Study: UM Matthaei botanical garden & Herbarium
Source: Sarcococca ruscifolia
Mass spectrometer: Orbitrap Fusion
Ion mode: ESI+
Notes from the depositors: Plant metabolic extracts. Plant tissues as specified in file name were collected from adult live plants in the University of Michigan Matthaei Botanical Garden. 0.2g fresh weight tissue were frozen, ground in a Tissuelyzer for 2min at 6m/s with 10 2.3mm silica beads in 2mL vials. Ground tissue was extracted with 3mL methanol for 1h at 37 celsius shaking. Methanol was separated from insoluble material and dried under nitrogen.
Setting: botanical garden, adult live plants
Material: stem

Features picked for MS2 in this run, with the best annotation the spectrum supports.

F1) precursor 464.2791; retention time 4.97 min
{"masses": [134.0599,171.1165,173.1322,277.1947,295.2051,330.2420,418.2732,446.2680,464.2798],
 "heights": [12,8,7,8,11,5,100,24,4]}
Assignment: C29H38NO4+; most likely C29H37NO4 as [M+H]+. No structure assigned. (p = 0.79).
Fragment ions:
  m/z 134.0599 C8H8NO+
  m/z 171.1165 C13H15+
  m/z 173.1322 C13H17+
  m/z 277.1947 C21H25+ loss of C8H13NO4
  m/z 295.2051 C21H27O+ loss of C8H11NO3
  m/z 330.2420 C21H32NO2+ loss of C8H6O2
  m/z 418.2732 C28H36NO2+ loss of CH2O2
  m/z 446.2680 C29H36NO3+ loss of H2O
  m/z 464.2798 C29H38NO4+ precursor

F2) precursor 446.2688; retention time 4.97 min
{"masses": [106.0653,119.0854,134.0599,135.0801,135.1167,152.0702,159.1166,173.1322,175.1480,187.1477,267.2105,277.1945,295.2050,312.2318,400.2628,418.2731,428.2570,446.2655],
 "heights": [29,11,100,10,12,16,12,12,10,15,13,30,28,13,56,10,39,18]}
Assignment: Ion formula probably C29H36NO3+. (p = 0.83) Co-elutes with F1, which gives this ion as a fragment: possibly formed in the source.
Fragment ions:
  m/z 106.0653 C7H8N+
  m/z 119.0854 C9H11+
  m/z 134.0599 C8H8NO+
  m/z 135.0801 C9H11O+
  m/z 135.1167 C10H15+
  m/z 152.0702 C8H10NO2+
  m/z 159.1166 C12H15+
  m/z 173.1322 C13H17+
  m/z 175.1480 C13H19+
  m/z 187.1477 C14H19+
  m/z 267.2105 C20H27+ loss of C9H9NO3
  m/z 277.1945 C21H25+ loss of C8H11NO3
  m/z 295.2050 C21H27O+ loss of C8H9NO2
  m/z 312.2318 C21H30NO+ loss of C8H6O2
  m/z 400.2628 C28H34NO+ loss of CH2O2
  m/z 418.2731 C28H36NO2+ loss of CO
  m/z 428.2570 C29H34NO2+ loss of H2O
  m/z 446.2655 C29H36NO3+ precursor

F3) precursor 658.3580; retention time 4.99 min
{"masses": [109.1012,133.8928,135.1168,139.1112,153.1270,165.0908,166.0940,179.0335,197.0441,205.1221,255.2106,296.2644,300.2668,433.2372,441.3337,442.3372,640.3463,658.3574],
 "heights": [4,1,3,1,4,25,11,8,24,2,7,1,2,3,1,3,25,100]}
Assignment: Ion formula probably C36H52NO10+. (p = 0.65).
Fragment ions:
  m/z 109.1012 C8H13+
  m/z 135.1168 C10H15+
  m/z 139.1112 C9H15O+
  m/z 153.1270 C10H17O+
  m/z 165.0908 C10H13O2+
  m/z 179.0335 C9H7O4+
  m/z 197.0441 C9H9O5+
  m/z 205.1221 C13H17O2+
  m/z 255.2106 C19H27+
  m/z 433.2372 C28H33O4+
  m/z 640.3463 C36H50NO9+ loss of H2O
  m/z 658.3574 C36H52NO10+ precursor

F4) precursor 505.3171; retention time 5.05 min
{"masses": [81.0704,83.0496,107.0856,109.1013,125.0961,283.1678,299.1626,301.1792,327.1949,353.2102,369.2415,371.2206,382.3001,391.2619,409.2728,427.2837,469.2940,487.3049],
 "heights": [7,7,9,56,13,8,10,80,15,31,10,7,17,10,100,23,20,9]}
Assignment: The ion is C29H45O7+. Class: Steroids and steroid derivatives. (p = 0.98).
Fragment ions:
  m/z 81.0704 C6H9+
  m/z 83.0496 C5H7O+
  m/z 107.0856 C8H11+
  m/z 109.1013 C8H13+
  m/z 125.0961 C8H13O+
  m/z 301.1792 C19H25O3+
  m/z 327.1949 C21H27O3+ loss of C8H18O4
  m/z 369.2415 C24H33O3+ loss of C5H12O4
  m/z 371.2206 C23H31O4+ loss of C6H14O3
  m/z 391.2619 C27H35O2+ loss of C2H10O5
  m/z 409.2728 C27H37O3+ loss of C2H8O4
  m/z 427.2837 C27H39O4+ loss of C2H6O3
  m/z 469.2940 C29H41O5+ loss of 2 H2O
  m/z 487.3049 C29H43O6+ loss of H2O

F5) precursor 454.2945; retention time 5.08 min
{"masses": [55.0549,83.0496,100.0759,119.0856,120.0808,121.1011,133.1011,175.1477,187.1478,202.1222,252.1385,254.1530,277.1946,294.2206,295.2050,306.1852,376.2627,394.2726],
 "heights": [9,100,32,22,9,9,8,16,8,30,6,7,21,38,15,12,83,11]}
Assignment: The ion is C28H40NO4+. (p = 0.99).
Fragment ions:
  m/z 55.0549 C4H7+
  m/z 83.0496 C5H7O+
  m/z 100.0759 C5H10NO+
  m/z 119.0856 C9H11+
  m/z 120.0808 C8H10N+
  m/z 121.1011 C9H13+
  m/z 133.1011 C10H13+
  m/z 175.1477 C13H19+
  m/z 187.1478 C14H19+
  m/z 202.1222 C13H16NO+
  m/z 252.1385 C17H18NO+
  m/z 254.1530 C17H20NO+
  m/z 277.1946 C21H25+ loss of C7H15NO4
  m/z 294.2206 C21H28N+ loss of C7H12O4
  m/z 295.2050 C21H27O+ loss of C7H13NO3
  m/z 306.1852 C21H24NO+ loss of C7H16O3
  m/z 376.2627 C26H34NO+ loss of C2H6O3

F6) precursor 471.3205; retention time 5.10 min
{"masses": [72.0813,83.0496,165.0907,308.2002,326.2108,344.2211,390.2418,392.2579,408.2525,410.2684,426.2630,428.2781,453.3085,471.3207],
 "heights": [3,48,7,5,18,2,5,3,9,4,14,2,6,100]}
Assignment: The ion is C28H43N2O4+. Class: Steroids and steroid derivatives. (p = 0.98).
Fragment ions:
  m/z 72.0813 C4H10N+
  m/z 83.0496 C5H7O+
  m/z 165.0907 C10H13O2+
  m/z 308.2002 C21H26NO+ loss of C7H17NO3
  m/z 326.2108 C21H28NO2+ loss of C7H15NO2
  m/z 344.2211 C21H30NO3+ loss of C7H13NO
  m/z 390.2418 C26H32NO2+ loss of C2H11NO2
  m/z 392.2579 C26H34NO2+ loss of C2H9NO2
  m/z 408.2525 C26H34NO3+ loss of C2H9NO
  m/z 410.2684 C26H36NO3+ loss of C2H7NO
  m/z 426.2630 C26H36NO4+ loss of C2H7N
  m/z 428.2781 C26H38NO4+ loss of C2H5N
  m/z 471.3207 C28H43N2O4+ precursor

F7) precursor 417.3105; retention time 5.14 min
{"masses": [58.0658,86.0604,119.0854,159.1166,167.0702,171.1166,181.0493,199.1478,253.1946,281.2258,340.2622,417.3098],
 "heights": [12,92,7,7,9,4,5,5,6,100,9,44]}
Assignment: Ion formula probably C25H41N2O3+. Class: Steroids and steroid derivatives. (p = 0.81).
Fragment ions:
  m/z 58.0658 C3H8N+
  m/z 86.0604 C4H8NO+
  m/z 119.0854 C9H11+
  m/z 159.1166 C12H15+
  m/z 167.0702 C9H11O3+
  m/z 171.1166 C13H15+
  m/z 199.1478 C15H19+
  m/z 253.1946 C19H25+ loss of C6H16N2O3
  m/z 281.2258 C21H29+ loss of C4H12N2O3
  m/z 417.3098 C25H41N2O3+ precursor

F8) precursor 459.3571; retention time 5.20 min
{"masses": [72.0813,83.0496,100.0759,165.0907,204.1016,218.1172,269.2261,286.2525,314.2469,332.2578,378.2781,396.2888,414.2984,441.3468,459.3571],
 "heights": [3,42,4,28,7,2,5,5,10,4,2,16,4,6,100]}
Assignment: C28H47N2O3+; most likely C28H46N2O3 as [M+H]+. No structure assigned. Class: Steroids and steroid derivatives. (p = 0.95).
Fragment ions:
  m/z 72.0813 C4H10N+
  m/z 83.0496 C5H7O+
  m/z 100.0759 C5H10NO+
  m/z 165.0907 C10H13O2+
  m/z 204.1016 C12H14NO2+
  m/z 218.1172 C13H16NO2+
  m/z 269.2261 C20H29+ loss of C8H18N2O3
  m/z 286.2525 C20H32N+ loss of C8H15NO3
  m/z 314.2469 C21H32NO+ loss of C7H15NO2
  m/z 332.2578 C21H34NO2+ loss of C7H13NO
  m/z 378.2781 C26H36NO+ loss of C2H11NO2
  m/z 396.2888 C26H38NO2+ loss of C2H9NO
  m/z 441.3468 C28H45N2O2+ loss of H2O
  m/z 459.3571 C28H47N2O3+ precursor

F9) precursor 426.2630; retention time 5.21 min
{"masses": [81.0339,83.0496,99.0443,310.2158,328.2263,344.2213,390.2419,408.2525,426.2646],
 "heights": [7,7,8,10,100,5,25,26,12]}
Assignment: The ion is C26H36NO4+. (p = 0.93).
Fragment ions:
  m/z 81.0339 C5H5O+
  m/z 83.0496 C5H7O+
  m/z 99.0443 C5H7O2+
  m/z 310.2158 C21H28NO+ loss of C5H8O3
  m/z 328.2263 C21H30NO2+ loss of C5H6O2
  m/z 344.2213 C21H30NO3+ loss of C5H6O
  m/z 390.2419 C26H32NO2+ loss of 2 H2O
  m/z 408.2525 C26H34NO3+ loss of H2O
  m/z 426.2646 C26H36NO4+ precursor

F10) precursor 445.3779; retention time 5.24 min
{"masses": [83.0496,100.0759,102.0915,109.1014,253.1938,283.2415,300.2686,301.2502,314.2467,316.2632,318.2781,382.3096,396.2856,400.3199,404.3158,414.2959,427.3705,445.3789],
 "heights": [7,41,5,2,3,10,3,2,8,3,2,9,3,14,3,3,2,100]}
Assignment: C28H49N2O2+; most likely C28H48N2O2 as [M+H]+. No structure assigned. Class: Steroids and steroid derivatives. (p = 0.81).
Fragment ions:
  m/z 83.0496 C5H7O+
  m/z 100.0759 C5H10NO+
  m/z 102.0915 C5H12NO+
  m/z 109.1014 C8H13+
  m/z 283.2415 C21H31+ loss of C7H18N2O2
  m/z 300.2686 C21H34N+ loss of C7H15NO2
  m/z 314.2467 C21H32NO+ loss of C7H17NO
  m/z 316.2632 C21H34NO+ loss of C7H15NO
  m/z 318.2781 C21H36NO+ loss of C7H13NO
  m/z 382.3096 C26H40NO+ loss of C2H9NO
  m/z 400.3199 C26H42NO2+ loss of C2H7N
  m/z 445.3789 C28H49N2O2+ precursor

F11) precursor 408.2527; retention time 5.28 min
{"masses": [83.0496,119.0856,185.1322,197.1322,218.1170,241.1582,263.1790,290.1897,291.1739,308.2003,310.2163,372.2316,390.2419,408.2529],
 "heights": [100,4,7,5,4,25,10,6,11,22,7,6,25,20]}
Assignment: The ion is C26H34NO3+. (p = 0.98).
Fragment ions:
  m/z 83.0496 C5H7O+
  m/z 119.0856 C9H11+
  m/z 185.1322 C14H17+
  m/z 197.1322 C15H17+
  m/z 218.1170 C13H16NO2+ loss of C13H18O
  m/z 241.1582 C17H21O+ loss of C9H13NO2
  m/z 263.1790 C20H23+ loss of C6H11NO3
  m/z 290.1897 C21H24N+ loss of C5H10O3
  m/z 291.1739 C21H23O+ loss of C5H11NO2
  m/z 308.2003 C21H26NO+ loss of C5H8O2
  m/z 310.2163 C21H28NO+ loss of C5H6O2
  m/z 372.2316 C26H30NO+ loss of 2 H2O
  m/z 390.2419 C26H32NO2+ loss of H2O
  m/z 408.2529 C26H34NO3+ precursor

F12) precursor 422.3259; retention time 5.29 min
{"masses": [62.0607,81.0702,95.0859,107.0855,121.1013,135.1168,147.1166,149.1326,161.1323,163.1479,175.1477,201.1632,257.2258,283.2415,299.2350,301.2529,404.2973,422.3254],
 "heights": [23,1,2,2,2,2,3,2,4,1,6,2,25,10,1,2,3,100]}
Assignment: The ion is C25H44NO4+. Class: Steroids and steroid derivatives. (p = 0.96).
Fragment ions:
  m/z 62.0607 C2H8NO+
  m/z 81.0702 C6H9+
  m/z 95.0859 C7H11+
  m/z 107.0855 C8H11+
  m/z 121.1013 C9H13+
  m/z 135.1168 C10H15+
  m/z 147.1166 C11H15+
  m/z 149.1326 C11H17+
  m/z 161.1323 C12H17+
  m/z 163.1479 C12H19+
  m/z 175.1477 C13H19+
  m/z 201.1632 C15H21+
  m/z 257.2258 C19H29+ loss of C6H15NO4
  m/z 301.2529 C21H33O+ loss of C4H11NO3
  m/z 422.3254 C25H44NO4+ precursor

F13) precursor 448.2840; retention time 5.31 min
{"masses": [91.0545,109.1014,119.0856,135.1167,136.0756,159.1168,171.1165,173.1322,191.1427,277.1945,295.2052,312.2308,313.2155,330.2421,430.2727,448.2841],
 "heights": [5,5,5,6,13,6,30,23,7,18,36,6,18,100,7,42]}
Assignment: The ion is C29H38NO3+. (p = 0.95).
Fragment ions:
  m/z 91.0545 C7H7+
  m/z 109.1014 C8H13+
  m/z 119.0856 C9H11+
  m/z 135.1167 C10H15+
  m/z 136.0756 C8H10NO+
  m/z 159.1168 C12H15+
  m/z 171.1165 C13H15+
  m/z 173.1322 C13H17+
  m/z 191.1427 C13H19O+
  m/z 277.1945 C21H25+ loss of C8H13NO3
  m/z 295.2052 C21H27O+ loss of C8H11NO2
  m/z 313.2155 C21H29O2+ loss of C8H9NO
  m/z 330.2421 C21H32NO2+ loss of C8H6O
  m/z 430.2727 C29H36NO2+ loss of H2O
  m/z 448.2841 C29H38NO3+ precursor

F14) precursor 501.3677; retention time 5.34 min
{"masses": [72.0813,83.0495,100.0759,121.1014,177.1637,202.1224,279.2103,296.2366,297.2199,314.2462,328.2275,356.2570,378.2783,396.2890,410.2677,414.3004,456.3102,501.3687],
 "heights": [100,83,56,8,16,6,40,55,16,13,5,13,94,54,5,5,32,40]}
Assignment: The ion is C30H49N2O4+. Class: Steroids and steroid derivatives. (p = 1.00).
Fragment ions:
  m/z 72.0813 C4H10N+
  m/z 83.0495 C5H7O+
  m/z 100.0759 C5H10NO+
  m/z 121.1014 C9H13+
  m/z 177.1637 C13H21+
  m/z 202.1224 C13H16NO+
  m/z 279.2103 C21H27+
  m/z 296.2366 C21H30N+
  m/z 328.2275 C21H30NO2+ loss of C9H19NO2
  m/z 396.2890 C26H38NO2+ loss of C4H11NO2
  m/z 414.3004 C26H40NO3+ loss of C4H9NO
  m/z 456.3102 C28H42NO4+ loss of C2H7N
  m/z 501.3687 C30H49N2O4+ precursor

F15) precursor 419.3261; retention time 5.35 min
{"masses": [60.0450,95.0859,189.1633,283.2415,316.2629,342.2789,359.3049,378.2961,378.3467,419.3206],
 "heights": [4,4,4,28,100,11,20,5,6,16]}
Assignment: C25H43N2O3+; most likely C25H42N2O3 as [M+H]+. No structure assigned. Class: Steroids and steroid derivatives. (p = 0.84).
Fragment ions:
  m/z 60.0450 C2H6NO+
  m/z 95.0859 C7H11+
  m/z 189.1633 C14H21+
  m/z 283.2415 C21H31+ loss of C4H12N2O3
  m/z 316.2629 C21H34NO+ loss of C4H9NO2
  m/z 342.2789 C23H36NO+ loss of C2H7NO2
  m/z 359.3049 C23H39N2O+ loss of C2H4O2

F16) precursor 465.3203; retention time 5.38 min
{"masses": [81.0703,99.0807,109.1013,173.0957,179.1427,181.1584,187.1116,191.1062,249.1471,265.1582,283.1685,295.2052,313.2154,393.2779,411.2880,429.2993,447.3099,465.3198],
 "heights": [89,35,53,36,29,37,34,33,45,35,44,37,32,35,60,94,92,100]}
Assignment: The ion is C27H45O6+. Class: Steroids and steroid derivatives. (p = 0.99).
Structure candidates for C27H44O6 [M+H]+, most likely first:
  Ponasterone A, CC(C)CCC(O)C(C)(O)C1CCC2(O)C3=CC(=O)C4CC(O)C(O)CC4(C)C3CCC12C: 47%
  Ecdysone, CC(C(O)CCC(C)(C)O)C1CCC2(O)C3=CC(=O)C4CC(O)C(O)CC4(C)C3CCC12C: 22%
  CC(C)(O)CCC(O)C(C)(O)C1CCC2C3=CC(=O)C4CC(O)C(O)CC4(C)C3CCC21C: 9%
  other: 22%
Fragment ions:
  m/z 81.0703 C6H9+
  m/z 99.0807 C6H11O+
  m/z 109.1013 C8H13+
  m/z 173.0957 C12H13O+
  m/z 179.1427 C12H19O+
  m/z 181.1584 C12H21O+
  m/z 187.1116 C13H15O+
  m/z 191.1062 C12H15O2+
  m/z 393.2779 C27H37O2+ loss of H8O4
  m/z 411.2880 C27H39O3+ loss of 3 H2O
  m/z 429.2993 C27H41O4+ loss of 2 H2O
  m/z 447.3099 C27H43O5+ loss of H2O
  m/z 465.3198 C27H45O6+ precursor

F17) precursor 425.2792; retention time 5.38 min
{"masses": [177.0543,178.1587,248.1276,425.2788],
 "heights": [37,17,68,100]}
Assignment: The ion is C26H37N2O3+. (p = 0.98).
Fragment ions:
  m/z 177.0543 C10H9O3+
  m/z 178.1587 C12H20N+
  m/z 248.1276 C14H18NO3+ loss of C12H19N
  m/z 425.2788 C26H37N2O3+ precursor

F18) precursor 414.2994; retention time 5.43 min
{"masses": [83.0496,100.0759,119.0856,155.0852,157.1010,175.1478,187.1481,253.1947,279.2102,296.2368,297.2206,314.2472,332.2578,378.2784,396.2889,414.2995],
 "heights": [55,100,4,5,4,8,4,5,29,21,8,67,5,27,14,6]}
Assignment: The ion is C26H40NO3+. Class: Steroids and steroid derivatives. May be an in-source fragment. (p = 0.99).
Fragment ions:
  m/z 83.0496 C5H7O+
  m/z 100.0759 C5H10NO+
  m/z 119.0856 C9H11+
  m/z 155.0852 C12H11+
  m/z 157.1010 C12H13+
  m/z 175.1478 C13H19+
  m/z 187.1481 C14H19+
  m/z 253.1947 C19H25+ loss of C7H15NO3
  m/z 279.2102 C21H27+ loss of C5H13NO3
  m/z 296.2368 C21H30N+ loss of C5H10O3
  m/z 297.2206 C21H29O+ loss of C5H11NO2
  m/z 314.2472 C21H32NO+ loss of C5H8O2
  m/z 332.2578 C21H34NO2+ loss of C5H6O
  m/z 378.2784 C26H36NO+ loss of 2 H2O
  m/z 396.2889 C26H38NO2+ loss of H2O
  m/z 414.2995 C26H40NO3+ precursor

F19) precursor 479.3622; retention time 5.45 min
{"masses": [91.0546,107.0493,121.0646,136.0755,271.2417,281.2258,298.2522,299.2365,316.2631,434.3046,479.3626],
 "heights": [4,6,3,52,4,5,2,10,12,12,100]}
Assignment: C31H47N2O2+; most likely C31H46N2O2 as [M+H]+. No structure assigned. Class: Steroids and steroid derivatives. (p = 0.93).
Structure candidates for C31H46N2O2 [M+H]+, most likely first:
  CC(C1CCC2C3CCC4C(=O)C(NC(=O)Cc5ccccc5)CCC4(C)C3CCC21C)N(C)C (in silico): 11%
  other: 89%
Fragment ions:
  m/z 91.0546 C7H7+
  m/z 107.0493 C7H7O+
  m/z 121.0646 C8H9O+
  m/z 136.0755 C8H10NO+
  m/z 271.2417 C20H31+
  m/z 281.2258 C21H29+ loss of C10H18N2O2
  m/z 298.2522 C21H32N+ loss of C10H15NO2
  m/z 299.2365 C21H31O+ loss of C10H16N2O
  m/z 316.2631 C21H34NO+ loss of C10H13NO
  m/z 434.3046 C29H40NO2+ loss of C2H7N
  m/z 479.3626 C31H47N2O2+ precursor

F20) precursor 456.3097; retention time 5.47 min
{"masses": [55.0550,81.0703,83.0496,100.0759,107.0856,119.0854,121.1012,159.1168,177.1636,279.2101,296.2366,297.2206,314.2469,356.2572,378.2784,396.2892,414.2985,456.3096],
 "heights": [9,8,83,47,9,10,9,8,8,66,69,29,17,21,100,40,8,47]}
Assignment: The ion is C28H42NO4+. Class: Steroids and steroid derivatives. (p = 1.00).
Fragment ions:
  m/z 55.0550 C4H7+
  m/z 81.0703 C6H9+
  m/z 83.0496 C5H7O+
  m/z 100.0759 C5H10NO+
  m/z 107.0856 C8H11+
  m/z 119.0854 C9H11+
  m/z 121.1012 C9H13+
  m/z 159.1168 C12H15+
  m/z 177.1636 C13H21+
  m/z 279.2101 C21H27+ loss of C7H15NO4
  m/z 296.2366 C21H30N+ loss of C7H12O4
  m/z 297.2206 C21H29O+ loss of C7H13NO3
  m/z 314.2469 C21H32NO+ loss of C7H10O3
  m/z 356.2572 C23H34NO2+ loss of C5H8O2
  m/z 378.2784 C26H36NO+ loss of C2H6O3
  m/z 396.2892 C26H38NO2+ loss of C2H4O2
  m/z 456.3096 C28H42NO4+ precursor

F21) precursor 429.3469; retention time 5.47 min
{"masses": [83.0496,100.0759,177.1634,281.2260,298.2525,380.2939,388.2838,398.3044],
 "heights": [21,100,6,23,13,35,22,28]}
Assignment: C27H45N2O2+; most likely C27H44N2O2 as [M+H]+. No structure assigned. Class: Steroids and steroid derivatives. (p = 0.95).
Fragment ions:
  m/z 83.0496 C5H7O+
  m/z 100.0759 C5H10NO+
  m/z 177.1634 C13H21+
  m/z 281.2260 C21H29+ loss of C6H16N2O2
  m/z 298.2525 C21H32N+ loss of C6H13NO2
  m/z 380.2939 C26H38NO+ loss of CH7NO
  m/z 398.3044 C26H40NO2+ loss of CH5N

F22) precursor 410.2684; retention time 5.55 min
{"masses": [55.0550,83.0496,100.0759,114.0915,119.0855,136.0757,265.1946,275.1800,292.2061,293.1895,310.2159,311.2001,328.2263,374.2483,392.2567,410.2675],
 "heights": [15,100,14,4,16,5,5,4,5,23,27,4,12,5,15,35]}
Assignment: The ion is C26H36NO3+. (p = 0.98).
Fragment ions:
  m/z 55.0550 C4H7+
  m/z 83.0496 C5H7O+
  m/z 100.0759 C5H10NO+
  m/z 114.0915 C6H12NO+
  m/z 119.0855 C9H11+
  m/z 136.0757 C8H10NO+
  m/z 265.1946 C20H25+ loss of C6H11NO3
  m/z 275.1800 C21H23+ loss of C5H13NO3
  m/z 292.2061 C21H26N+ loss of C5H10O3
  m/z 293.1895 C21H25O+ loss of C5H11NO2
  m/z 310.2159 C21H28NO+ loss of C5H8O2
  m/z 311.2001 C21H27O2+ loss of C5H9NO
  m/z 328.2263 C21H30NO2+ loss of C5H6O
  m/z 374.2483 C26H32NO+ loss of 2 H2O
  m/z 410.2675 C26H36NO3+ precursor

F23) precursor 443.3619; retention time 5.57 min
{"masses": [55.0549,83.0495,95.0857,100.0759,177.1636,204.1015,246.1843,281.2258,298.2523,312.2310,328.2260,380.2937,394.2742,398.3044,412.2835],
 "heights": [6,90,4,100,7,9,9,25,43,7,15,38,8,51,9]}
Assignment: C28H47N2O2+; most likely C28H46N2O2 as [M+H]+. No structure assigned. Class: Steroids and steroid derivatives. (p = 0.95).
Structure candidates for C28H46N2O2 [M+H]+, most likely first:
  Hookerianamide j, CC(C)=CC(=O)NC1CCC2(C)C(CCC3C4CC=C(C(C)N(C)C)C4(C)CCC32)C1O: 18%
  other: 82%
Fragment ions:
  m/z 55.0549 C4H7+
  m/z 83.0495 C5H7O+
  m/z 95.0857 C7H11+
  m/z 100.0759 C5H10NO+
  m/z 177.1636 C13H21+
  m/z 204.1015 C12H14NO2+
  m/z 246.1843 C16H24NO+ loss of C12H23NO
  m/z 281.2258 C21H29+ loss of C7H18N2O2
  m/z 298.2523 C21H32N+ loss of C7H15NO2
  m/z 328.2260 C21H30NO2+ loss of C7H17N
  m/z 380.2937 C26H38NO+ loss of C2H9NO
  m/z 398.3044 C26H40NO2+ loss of C2H7N

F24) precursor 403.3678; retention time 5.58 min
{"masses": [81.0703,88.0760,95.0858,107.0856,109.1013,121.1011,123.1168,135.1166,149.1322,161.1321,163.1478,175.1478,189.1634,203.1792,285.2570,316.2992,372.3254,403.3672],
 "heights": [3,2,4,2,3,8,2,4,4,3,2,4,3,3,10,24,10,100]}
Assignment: C26H47N2O+; most likely C26H46N2O as [M+H]+. No structure assigned. Class: Steroids and steroid derivatives. (p = 0.98).
Structure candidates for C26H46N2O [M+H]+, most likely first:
  isosarcodine, CC(=O)N(C)C1CCC2(C)C(CCC3C2CCC2(C)C3CCC2C(C)N(C)C)C1: 13%
  Epipachysamine a, CC(=O)N(C)C(C)C1CCC2C3CCC4CC(N(C)C)CCC4(C)C3CCC21C: 6%
  other: 81%
Fragment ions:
  m/z 81.0703 C6H9+
  m/z 88.0760 C4H10NO+
  m/z 95.0858 C7H11+
  m/z 107.0856 C8H11+
  m/z 109.1013 C8H13+
  m/z 121.1011 C9H13+
  m/z 123.1168 C9H15+
  m/z 135.1166 C10H15+
  m/z 149.1322 C11H17+
  m/z 161.1321 C12H17+
  m/z 163.1478 C12H19+
  m/z 175.1478 C13H19+
  m/z 189.1634 C14H21+
  m/z 203.1792 C15H23+
  m/z 285.2570 C21H33+ loss of C5H14N2O
  m/z 316.2992 C22H38N+ loss of C4H9NO
  m/z 372.3254 C25H42NO+ loss of CH5N
  m/z 403.3672 C26H47N2O+ precursor

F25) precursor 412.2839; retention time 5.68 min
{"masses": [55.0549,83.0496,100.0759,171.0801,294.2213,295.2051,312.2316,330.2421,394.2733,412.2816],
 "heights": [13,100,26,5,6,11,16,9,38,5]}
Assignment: The ion is C26H38NO3+. (p = 1.00).
Fragment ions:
  m/z 55.0549 C4H7+
  m/z 83.0496 C5H7O+
  m/z 100.0759 C5H10NO+
  m/z 171.0801 C12H11O+
  m/z 294.2213 C21H28N+ loss of C5H10O3
  m/z 295.2051 C21H27O+ loss of C5H11NO2
  m/z 312.2316 C21H30NO+ loss of C5H8O2
  m/z 330.2421 C21H32NO2+ loss of C5H6O
  m/z 394.2733 C26H36NO2+ loss of H2O
  m/z 412.2816 C26H38NO3+ precursor

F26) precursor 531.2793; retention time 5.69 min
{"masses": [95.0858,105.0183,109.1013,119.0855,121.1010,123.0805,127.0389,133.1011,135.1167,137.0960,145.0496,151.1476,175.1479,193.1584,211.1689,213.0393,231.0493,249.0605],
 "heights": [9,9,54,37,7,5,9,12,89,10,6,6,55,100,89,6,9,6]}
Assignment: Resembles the [M+H]+ spectrum of a known compound (CC1=CC(=O)CC(C)(C)C1CCC(C)OC1OC(COC2OCC(O)C(O)C2O)C(O)C(O)C1O, m/z 505.2643); the precursor differs by +C2H2. Formula C26H42O11, [M+H]+. Reads as C2H2 more (two carbons and a double bond). The formula is firmer than the structure.
Fragment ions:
  m/z 95.0858 C7H11+
  m/z 109.1013 C8H13+
  m/z 119.0855 C9H11+
  m/z 121.1010 C9H13+
  m/z 123.0805 C8H11O+
  m/z 133.1011 C10H13+
  m/z 135.1167 C10H15+
  m/z 137.0960 C9H13O+
  m/z 151.1476 C11H19+
  m/z 175.1479 C13H19+
  m/z 193.1584 C13H21O+
  m/z 211.1689 C13H23O2+

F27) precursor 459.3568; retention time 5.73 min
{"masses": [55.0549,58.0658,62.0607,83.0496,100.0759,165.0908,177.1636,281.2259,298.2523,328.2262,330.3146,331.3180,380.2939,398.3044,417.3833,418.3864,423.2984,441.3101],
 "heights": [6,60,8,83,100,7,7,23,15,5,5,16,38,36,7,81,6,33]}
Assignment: The ion is C28H47N2O3+. Class: Steroids and steroid derivatives. (p = 0.96).
Fragment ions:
  m/z 55.0549 C4H7+
  m/z 58.0658 C3H8N+
  m/z 62.0607 C2H8NO+
  m/z 83.0496 C5H7O+
  m/z 100.0759 C5H10NO+
  m/z 165.0908 C10H13O2+
  m/z 177.1636 C13H21+
  m/z 281.2259 C21H29+ loss of C7H18N2O3
  m/z 298.2523 C21H32N+ loss of C7H15NO3
  m/z 328.2262 C21H30NO2+ loss of C7H17NO
  m/z 330.3146 C23H40N+ loss of C5H7NO3
  m/z 380.2939 C26H38NO+ loss of C2H9NO2
  m/z 398.3044 C26H40NO2+ loss of C2H7NO

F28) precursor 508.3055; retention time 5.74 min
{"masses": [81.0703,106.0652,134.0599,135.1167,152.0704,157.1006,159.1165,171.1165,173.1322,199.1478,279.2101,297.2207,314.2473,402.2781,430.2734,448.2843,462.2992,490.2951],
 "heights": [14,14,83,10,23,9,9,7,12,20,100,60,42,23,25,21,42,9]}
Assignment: The ion is C31H42NO5+. (p = 0.92).
Fragment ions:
  m/z 81.0703 C6H9+
  m/z 106.0652 C7H8N+
  m/z 134.0599 C8H8NO+
  m/z 135.1167 C10H15+
  m/z 152.0704 C8H10NO2+
  m/z 157.1006 C12H13+
  m/z 159.1165 C12H15+
  m/z 171.1165 C13H15+
  m/z 173.1322 C13H17+
  m/z 199.1478 C15H19+
  m/z 279.2101 C21H27+
  m/z 297.2207 C21H29O+
  m/z 314.2473 C21H32NO+ loss of C10H10O4
  m/z 402.2781 C28H36NO+ loss of C3H6O4
  m/z 430.2734 C29H36NO2+ loss of C2H6O3
  m/z 448.2843 C29H38NO3+ loss of C2H4O2
  m/z 462.2992 C30H40NO3+ loss of CH2O2
  m/z 490.2951 C31H40NO4+ loss of H2O

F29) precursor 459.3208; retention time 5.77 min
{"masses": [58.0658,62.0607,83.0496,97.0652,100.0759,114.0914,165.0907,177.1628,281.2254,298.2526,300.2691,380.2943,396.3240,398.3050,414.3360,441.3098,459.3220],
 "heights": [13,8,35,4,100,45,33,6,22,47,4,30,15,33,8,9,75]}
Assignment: Ion formula probably C27H43N2O4+. (p = 0.81).
Fragment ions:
  m/z 58.0658 C3H8N+
  m/z 62.0607 C2H8NO+
  m/z 83.0496 C5H7O+
  m/z 97.0652 C6H9O+
  m/z 100.0759 C5H10NO+
  m/z 114.0914 C6H12NO+
  m/z 165.0907 C10H13O2+
  m/z 177.1628 C13H21+
  m/z 281.2254 C21H29+ loss of C6H14N2O4
  m/z 298.2526 C21H32N+ loss of C6H11NO4
  m/z 300.2691 C21H34N+ loss of C6H9NO4
  m/z 380.2943 C26H38NO+ loss of CH5NO3
  m/z 398.3050 C26H40NO2+ loss of CH3NO2
  m/z 441.3098 C27H41N2O3+ loss of H2O
  m/z 459.3220 C27H43N2O4+ precursor
